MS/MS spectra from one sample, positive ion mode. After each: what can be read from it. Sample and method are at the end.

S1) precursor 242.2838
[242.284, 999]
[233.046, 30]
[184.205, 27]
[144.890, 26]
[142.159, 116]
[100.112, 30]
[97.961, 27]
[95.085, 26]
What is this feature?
Composition C16H36N+; not identified further. Class: Organonitrogen compounds. (p = 1.00). Eluted at 467 s.
Peaks: 100.112 C6H14N+; 142.159 C9H20N+; 184.205 C12H26N+ loss of C4H10; 242.284 C16H36N+ precursor

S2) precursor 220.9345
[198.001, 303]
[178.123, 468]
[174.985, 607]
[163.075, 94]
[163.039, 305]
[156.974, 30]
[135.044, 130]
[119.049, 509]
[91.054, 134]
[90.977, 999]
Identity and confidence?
No annotation. Eluted at 345 s.

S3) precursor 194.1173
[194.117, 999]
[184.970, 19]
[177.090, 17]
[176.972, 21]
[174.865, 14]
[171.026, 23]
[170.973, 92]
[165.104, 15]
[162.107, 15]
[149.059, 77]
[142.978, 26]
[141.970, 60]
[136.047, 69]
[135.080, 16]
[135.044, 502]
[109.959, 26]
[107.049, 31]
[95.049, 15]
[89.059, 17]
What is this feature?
Composition C11H16NO2+; not identified further. (p = 0.99). Eluted at 63 s.
Peaks: 107.049 C7H7O+ loss of C4H9NO; 135.044 C8H7O2+ loss of C3H9N; 149.059 C9H9O2+ loss of C2H7N; 194.117 C11H16NO2+ precursor

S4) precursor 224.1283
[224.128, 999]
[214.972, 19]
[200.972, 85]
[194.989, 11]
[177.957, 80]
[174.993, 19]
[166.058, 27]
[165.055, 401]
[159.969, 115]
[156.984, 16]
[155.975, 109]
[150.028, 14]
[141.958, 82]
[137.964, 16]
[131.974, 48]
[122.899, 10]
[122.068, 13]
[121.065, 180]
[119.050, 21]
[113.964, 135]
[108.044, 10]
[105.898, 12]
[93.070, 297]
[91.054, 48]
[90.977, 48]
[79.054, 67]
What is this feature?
Composition C12H18NO3+; not identified further. (p = 0.99). Eluted at 68 s.
Peaks: 79.054 C6H7+; 91.054 C7H7+; 93.070 C7H9+; 119.050 C8H7O+; 121.065 C8H9O+; 165.055 C9H9O3+ loss of C3H9N; 224.128 C12H18NO3+ precursor

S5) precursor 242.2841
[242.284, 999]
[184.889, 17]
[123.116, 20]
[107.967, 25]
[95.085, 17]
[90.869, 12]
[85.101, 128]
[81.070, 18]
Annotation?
Composition C16H36N+; not identified further. Class: Organonitrogen compounds. (p = 1.00). Eluted at 577 s.
Peaks: 85.101 C6H13+; 242.284 C16H36N+ precursor

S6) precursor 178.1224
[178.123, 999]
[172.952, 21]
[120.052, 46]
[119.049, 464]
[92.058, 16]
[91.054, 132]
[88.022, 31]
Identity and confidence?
Composition C11H16NO+; not identified further. (p = 1.00). Eluted at 82 s.
Peaks: 91.054 C7H7+ loss of C4H9NO; 119.049 C8H7O+ loss of C3H9N; 178.123 C11H16NO+ precursor

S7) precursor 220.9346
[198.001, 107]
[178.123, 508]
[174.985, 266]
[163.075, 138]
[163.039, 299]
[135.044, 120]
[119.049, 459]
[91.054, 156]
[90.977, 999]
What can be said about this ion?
Not annotated. Eluted at 564 s.

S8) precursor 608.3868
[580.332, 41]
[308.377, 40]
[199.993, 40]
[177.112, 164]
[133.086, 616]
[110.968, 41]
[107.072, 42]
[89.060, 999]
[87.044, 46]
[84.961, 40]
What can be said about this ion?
[M+NH4]+ of C26H54O14: HO-PEG13-OH, OCCOCCOCCOCCOCCOCCOCCOCCOCCOCCOCCOCCOCCO. Class: Organooxygen compounds. (p = 0.96). Eluted at 268 s.
Structure candidates for C26H54O14 [M+NH4]+, most likely first: HO-PEG13-OH, OCCOCCOCCOCCOCCOCCOCCOCCOCCOCCOCCOCCOCCO: 96%; something else: 4%
Peaks: 87.044 C4H7O2+; 89.060 C4H9O2+ (*CCOCCO); 107.072 C4H11O3+ (*OCCOCCO); 133.086 C6H13O3+ (*CCOCCOCCO); 177.112 C8H17O4+ (*CCOCCOCCOCCO)

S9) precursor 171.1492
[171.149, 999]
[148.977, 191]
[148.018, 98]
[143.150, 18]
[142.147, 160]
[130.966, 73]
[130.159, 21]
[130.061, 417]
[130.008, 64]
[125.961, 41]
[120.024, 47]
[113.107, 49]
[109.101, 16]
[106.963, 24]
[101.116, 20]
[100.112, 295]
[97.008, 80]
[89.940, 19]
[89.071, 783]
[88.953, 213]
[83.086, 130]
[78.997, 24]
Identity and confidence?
C9H19N2O+; most likely C9H18N2O as [M+H]+. No structure assigned. (p = 0.93). Eluted at 564 s.
Structure candidates for C9H18N2O [M+H]+, most likely first: 2-amino-N-cyclohexylpropanamide, CC(N)C(=O)NC1CCCCC1: 20%; 1-Cyclohexyl-3-ethylurea, CCNC(=O)NC1CCCCC1: 8%; something else: 72%
Peaks: 83.086 C6H11+ loss of C3H8N2O; 89.071 C3H9N2O+ loss of C6H10; 100.112 C6H14N+ loss of C3H5NO; 113.107 C6H13N2+ loss of C3H6O; 171.149 C9H19N2O+ precursor

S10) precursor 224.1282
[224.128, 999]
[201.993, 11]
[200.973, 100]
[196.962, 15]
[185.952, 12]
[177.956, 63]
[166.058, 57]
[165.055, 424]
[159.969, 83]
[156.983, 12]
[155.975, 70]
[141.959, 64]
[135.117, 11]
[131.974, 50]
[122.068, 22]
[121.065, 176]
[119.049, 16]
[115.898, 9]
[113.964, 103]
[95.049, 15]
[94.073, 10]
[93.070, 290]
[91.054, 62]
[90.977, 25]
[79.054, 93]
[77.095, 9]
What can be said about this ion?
Composition C12H18NO3+; not identified further. (p = 0.99). Eluted at 104 s.
Peaks: 79.054 C6H7+; 91.054 C7H7+; 93.070 C7H9+; 121.065 C8H9O+; 165.055 C9H9O3+ loss of C3H9N; 224.128 C12H18NO3+ precursor

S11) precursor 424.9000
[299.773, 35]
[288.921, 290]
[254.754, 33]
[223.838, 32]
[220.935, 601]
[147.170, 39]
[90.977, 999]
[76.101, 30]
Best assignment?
Not annotated. Eluted at 563 s.

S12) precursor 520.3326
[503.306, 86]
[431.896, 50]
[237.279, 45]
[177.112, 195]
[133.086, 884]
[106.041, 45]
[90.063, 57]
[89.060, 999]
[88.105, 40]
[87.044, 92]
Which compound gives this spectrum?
[M+NH4]+, C22H46O12, OCCOCCOCCOCCOCCOCCOCCOCCOCCOCCOCCO, undecaethylene glycol [level 2] A positional isomer or stereoisomer could give the same spectrum. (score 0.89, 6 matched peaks). Eluted at 255 s.
Peaks: 87.044 C4H7O2+; 89.060 C4H9O2+ (*CCOCCO); 133.086 C6H13O3+ (*CCOCCOCCO); 177.112 C8H17O4+ (*CCOCCOCCOCCO); 503.306 C22H47O12+ loss of NH3

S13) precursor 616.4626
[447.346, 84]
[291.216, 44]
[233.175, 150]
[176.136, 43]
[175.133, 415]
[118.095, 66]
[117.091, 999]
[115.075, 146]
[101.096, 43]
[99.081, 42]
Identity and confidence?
PPG (10), CC(O)COC(C)COC(C)COC(C)COC(C)COC(C)COC(C)COC(C)COC(C)COC(C)CO or a close isomer (C30H62O11, [M+NH4]+). Class: Organooxygen compounds. (p = 0.94). Eluted at 541 s.
Structure candidates for C30H62O11 [M+NH4]+, most likely first: PPG (10), CC(O)COC(C)COC(C)COC(C)COC(C)COC(C)COC(C)COC(C)COC(C)COC(C)CO: 48%; CC(O)COC(C)COC(C)COC(C)COC(C)COCC(C)OCC(C)OCC(C)OCC(C)OCC(C)O: 10%; something else: 42%
Peaks: 99.081 C6H11O+; 101.096 C6H13O+; 115.075 C6H11O2+; 117.091 C6H13O2+; 175.133 C9H19O3+; 233.175 C12H25O4+; 291.216 C15H31O5+

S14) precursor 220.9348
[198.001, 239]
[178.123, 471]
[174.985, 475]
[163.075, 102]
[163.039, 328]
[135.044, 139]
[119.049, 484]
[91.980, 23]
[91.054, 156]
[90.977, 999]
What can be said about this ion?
No confident match or formula. Eluted at 382 s.

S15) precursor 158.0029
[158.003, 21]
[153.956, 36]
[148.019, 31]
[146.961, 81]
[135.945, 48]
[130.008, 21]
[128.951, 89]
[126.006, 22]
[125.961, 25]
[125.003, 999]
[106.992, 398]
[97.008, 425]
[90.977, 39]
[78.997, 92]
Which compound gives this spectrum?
Not annotated. Eluted at 288 s.

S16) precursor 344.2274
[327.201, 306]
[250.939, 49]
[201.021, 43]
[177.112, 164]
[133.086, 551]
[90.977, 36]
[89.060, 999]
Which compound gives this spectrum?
[M+NH4]+ of C14H30O8: heptaethylene glycol, OCCOCCOCCOCCOCCOCCOCCO. (p = 0.95). Eluted at 202 s.
Structure candidates for C14H30O8 [M+NH4]+, most likely first: heptaethylene glycol, OCCOCCOCCOCCOCCOCCOCCO: 95%; something else: 5%
Peaks: 89.060 C4H9O2+ (*CCOCCO); 133.086 C6H13O3+ (*CCOCCOCCO); 177.112 C8H17O4+ (*CCOCCOCCOCCO); 327.201 C14H31O8+ loss of NH3

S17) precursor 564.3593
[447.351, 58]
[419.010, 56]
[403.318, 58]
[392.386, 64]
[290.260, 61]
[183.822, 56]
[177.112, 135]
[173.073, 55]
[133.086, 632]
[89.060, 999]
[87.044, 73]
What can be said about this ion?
[M+NH4]+ of C24H50O13: dodecaethylene glycol, OCCOCCOCCOCCOCCOCCOCCOCCOCCOCCOCCOCCO. (p = 0.95). Eluted at 257 s.
Structure candidates for C24H50O13 [M+NH4]+, most likely first: dodecaethylene glycol, OCCOCCOCCOCCOCCOCCOCCOCCOCCOCCOCCOCCO: 95%; something else: 5%
Peaks: 87.044 C4H7O2+; 89.060 C4H9O2+ (*CCOCCO); 133.086 C6H13O3+ (*CCOCCOCCO); 177.112 C8H17O4+ (*CCOCCOCCOCCO)

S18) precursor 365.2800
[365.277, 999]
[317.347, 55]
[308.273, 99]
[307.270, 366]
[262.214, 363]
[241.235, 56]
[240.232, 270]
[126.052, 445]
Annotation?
Lauramidopropyl betaine, CCCCCCCCCCCC(=O)NCCC[N+](C)(C)CC(=O)[O-] or a close isomer (C19H38N2O3, [M+Na]+). (p = 0.93). Eluted at 511 s.
Structure candidates for C19H38N2O3 [M+Na]+, most likely first: Lauramidopropyl betaine, CCCCCCCCCCCC(=O)NCCC[N+](C)(C)CC(=O)[O-]: 93%; something else: 7%
Peaks: 126.052 C4H9NNaO2+; 240.232 C15H30NO+; 262.214 C15H29NNaO+; 307.270 C17H36N2NaO+ loss of C2H2O2; 365.277 C19H38N2NaO3+ precursor

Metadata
MS platform: Q Exactive
Method: positive mode
Run type: blank
Dataset: Marine DOM Hawaii K-Bay Survey
